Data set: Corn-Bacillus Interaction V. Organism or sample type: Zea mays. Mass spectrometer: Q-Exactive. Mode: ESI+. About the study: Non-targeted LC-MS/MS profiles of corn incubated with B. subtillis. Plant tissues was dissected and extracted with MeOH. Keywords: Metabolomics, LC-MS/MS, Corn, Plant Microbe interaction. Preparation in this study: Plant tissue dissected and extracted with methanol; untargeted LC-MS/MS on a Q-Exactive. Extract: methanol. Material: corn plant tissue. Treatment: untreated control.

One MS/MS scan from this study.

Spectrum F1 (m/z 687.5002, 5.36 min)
- TALL: 575.5034 [C37H67O4+]	95.0856 [C7H11+]
- MEDIUM: 576.5070	81.0701 [C6H9+]	109.1013 [C8H13+]	169.0260 [C4H10O5P+]	83.0857 [C6H11+]
- SHORT: 85.1013 [C6H13+]	123.1168 [C9H15+]	93.0700 [C7H9+]	573.4879 [C37H65O4+]	97.1013 [C7H13+]	79.0545 [C6H7+]	112.9997 [CH6O4P+]	574.4909	121.1011 [C9H13+]	107.0855 [C8H11+]	313.2733 [C19H37O3+]	577.5096	447.3469 [C28H47O4+]	135.1168 [C10H15+]	263.2369 [C18H31O+]	137.1325 [C10H17+]	91.0543 [C7H7+]	239.2369 [C16H31O+]	133.1014 [C10H13+]	119.0857 [C9H11+]	105.0700 [C8H9+]	147.1170 [C11H15+]	96.0889	363.2141	149.1328	161.1330	111.1168	175.1478	337.2729
Which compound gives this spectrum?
The ion is C38H72O8P+. This ion alone may not settle the call. (p = 0.92)
